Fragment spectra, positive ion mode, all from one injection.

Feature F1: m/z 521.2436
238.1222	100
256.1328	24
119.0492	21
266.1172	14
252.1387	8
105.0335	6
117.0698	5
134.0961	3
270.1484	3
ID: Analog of Asperphenamate (O=C(NC(COC(=O)C(Cc1ccccc1)NC(=O)c1ccccc1)Cc1ccccc1)c1ccccc1); mass difference +14.0157, +CH2. Ion C33H33N2O4+, neutral C33H32N2O4. Probably one more CH2 (methylated form or homolog); the site is not known. The link is tentative. tR 15.1 min.
Peak formulas, by exact mass: 105.0335 = C7H5O+; 117.0698 = C9H9+; 119.0492 = C8H7O+; 134.0961 = C9H12N+; 238.1222 = C16H16NO+; 252.1387 = C17H18NO+; 256.1328 = C16H18NO2+; 266.1172 = C17H16NO2+; 270.1484 = C17H20NO2+

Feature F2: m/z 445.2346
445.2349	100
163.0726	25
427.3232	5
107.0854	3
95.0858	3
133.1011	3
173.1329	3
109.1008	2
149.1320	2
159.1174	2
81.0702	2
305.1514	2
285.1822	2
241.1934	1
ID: Ion formula C27H34NaO4+; adduct and structure open. Likely class: Steroids and steroid derivatives. Another ion of the same compound would help confirm this. (p = 0.92). tR 15.0 min.
Peak formulas, by exact mass: 81.0702 = C6H9+; 95.0858 = C7H11+; 107.0854 = C8H11+; 109.1008 = C8H13+; 133.1011 = C10H13+; 149.1320 = C11H17+; 159.1174 = C12H15+; 163.0726 = C8H12NaO2+; 173.1329 = C13H17+; 285.1822 = C17H26NaO2+ (C10H8O2 lost); 305.1514 = C19H22NaO2+ (C8H12O2 lost); 445.2349 = precursor

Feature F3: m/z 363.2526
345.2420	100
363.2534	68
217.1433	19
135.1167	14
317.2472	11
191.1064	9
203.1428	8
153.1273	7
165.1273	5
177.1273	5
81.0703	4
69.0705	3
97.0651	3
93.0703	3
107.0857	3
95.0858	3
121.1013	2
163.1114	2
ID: Ion formula C22H35O4+; adduct and structure open. Likely class: Organooxygen compounds. (p = 1.00). tR 14.9 min.
Peak formulas, by exact mass: 135.1167 = C10H15+; 153.1273 = C10H17O+; 165.1273 = C11H17O+ (C11H18O3 lost); 177.1273 = C12H17O+ (C10H18O3 lost); 191.1064 = C12H15O2+ (C10H20O2 lost); 203.1428 = C14H19O+ (C8H16O3 lost); 217.1433 = C11H21O4+ (C11H14 lost); 317.2472 = C21H33O2+ (CH2O2 lost); 345.2420 = C22H33O3+ (H2O lost); 363.2534 = precursor

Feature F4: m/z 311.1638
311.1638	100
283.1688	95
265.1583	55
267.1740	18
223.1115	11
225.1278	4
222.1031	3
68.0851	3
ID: Ion formula C20H23O3+; adduct and structure open. (p = 0.97). tR 15.2 min.
Peak formulas, by exact mass: 223.1115 = C16H15O+ (C4H8O2 lost); 225.1278 = C16H17O+ (C4H6O2 lost); 265.1583 = C19H21O+ (CH2O2 lost); 267.1740 = C19H23O+ (CO2 lost); 283.1688 = C19H23O2+ (CO lost); 311.1638 = precursor

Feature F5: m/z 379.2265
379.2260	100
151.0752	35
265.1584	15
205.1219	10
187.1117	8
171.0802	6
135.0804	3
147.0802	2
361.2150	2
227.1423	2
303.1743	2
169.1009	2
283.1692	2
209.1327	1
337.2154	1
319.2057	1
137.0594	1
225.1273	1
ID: Ion formula C25H31O3+; adduct and structure open. (p = 0.94). tR 15.2 min.
Peak formulas, by exact mass: 135.0804 = C9H11O+; 147.0802 = C10H11O+; 151.0752 = C9H11O2+; 169.1009 = C13H13+; 171.0802 = C12H11O+; 187.1117 = C13H15O+ (C12H16O2 lost); 205.1219 = C13H17O2+ (C12H14O lost); 209.1327 = C16H17+ (C9H14O3 lost); 227.1423 = C16H19O+ (C9H12O2 lost); 265.1584 = C19H21O+ (C6H10O2 lost); 283.1692 = C19H23O2+ (C6H8O lost); 303.1743 = C22H23O+ (C3H8O2 lost); 361.2150 = C25H29O2+ (H2O lost); 379.2260 = precursor

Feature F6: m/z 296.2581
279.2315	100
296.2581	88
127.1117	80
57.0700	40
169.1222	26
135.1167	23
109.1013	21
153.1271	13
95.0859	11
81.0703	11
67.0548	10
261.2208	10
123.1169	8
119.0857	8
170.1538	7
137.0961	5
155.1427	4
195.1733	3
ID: Ion formula C18H34NO2+; adduct and structure open. (p = 0.99). tR 15.1 min.
Peak formulas, by exact mass: 57.0700 = C4H9+; 67.0548 = C5H7+; 81.0703 = C6H9+; 95.0859 = C7H11+; 109.1013 = C8H13+ (C10H21NO2 lost); 119.0857 = C9H11+ (C9H23NO2 lost); 123.1169 = C9H15+ (C9H19NO2 lost); 127.1117 = C8H15O+ (C10H19NO lost); 135.1167 = C10H15+ (C8H19NO2 lost); 137.0961 = C9H13O+ (C9H21NO lost); 153.1271 = C10H17O+ (C8H17NO lost); 155.1427 = C10H19O+ (C8H15NO lost); 169.1222 = C10H17O2+ (C8H17N lost); 170.1538 = C10H20NO+ (C8H14O lost); 261.2208 = C18H29O+ (H2O + NH3 lost); 279.2315 = C18H31O2+ (NH3 lost); 296.2581 = precursor

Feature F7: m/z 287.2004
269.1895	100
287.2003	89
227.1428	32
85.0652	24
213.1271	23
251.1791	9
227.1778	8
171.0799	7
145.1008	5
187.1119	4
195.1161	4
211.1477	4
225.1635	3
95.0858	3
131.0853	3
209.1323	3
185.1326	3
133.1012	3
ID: Likely formula C19H26O2 ([M+H]+, ion C19H27O2+). (p = 0.87). tR 15.0 min.
Peak formulas, by exact mass: 85.0652 = C5H9O+; 145.1008 = C11H13+ (C8H14O2 lost); 171.0799 = C12H11O+ (C7H16O lost); 187.1119 = C13H15O+ (C6H12O lost); 211.1477 = C16H19+ (C3H8O2 lost); 213.1271 = C15H17O+ (C4H10O lost); 227.1428 = C16H19O+ (C3H8O lost); 251.1791 = C19H23+ (2 H2O lost); 269.1895 = C19H25O+ (H2O lost); 287.2003 = precursor
Possible structures for C19H26O2 [M+H]+ (probability): 0.15 19-Nor-4-hydroxyabieta-8,11,13-trien-7-one, CC(C)c1ccc2c(c1)C(=O)CC1C(C)(O)CCCC21C; 0.85 not listed

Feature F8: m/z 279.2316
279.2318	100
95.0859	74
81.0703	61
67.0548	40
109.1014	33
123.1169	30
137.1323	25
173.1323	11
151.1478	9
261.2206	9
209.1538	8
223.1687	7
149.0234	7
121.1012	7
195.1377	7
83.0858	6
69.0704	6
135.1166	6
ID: Ion formula C18H31O2+; adduct and structure open. Likely class: Fatty Acyls. (p = 1.00). tR 15.2 min.
Peak formulas, by exact mass: 67.0548 = C5H7+; 69.0704 = C5H9+; 81.0703 = C6H9+ (C12H22O2 lost); 83.0858 = C6H11+ (C12H20O2 lost); 95.0859 = C7H11+ (C11H20O2 lost); 109.1014 = C8H13+ (C10H18O2 lost); 123.1169 = C9H15+ (C9H16O2 lost); 135.1166 = C10H15+ (C8H16O2 lost); 137.1323 = C10H17+ (C8H14O2 lost); 151.1478 = C11H19+ (C7H12O2 lost); 195.1377 = C12H19O2+ (C6H12 lost); 209.1538 = C13H21O2+ (C5H10 lost); 223.1687 = C14H23O2+ (C4H8 lost); 261.2206 = C18H29O+ (H2O lost); 279.2318 = precursor

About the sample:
Species: Solanum capsicoides
Instrument: Q Exactive Plus
Preparation in this study: Herbarium plant material extracted; LC-MS/MS on Q Exactive Plus in positive mode.
Material: herbarium plant specimen
Method: positive mode, Q Exactive Plus
Dataset: RFA Herbarium Solanum samples 2018
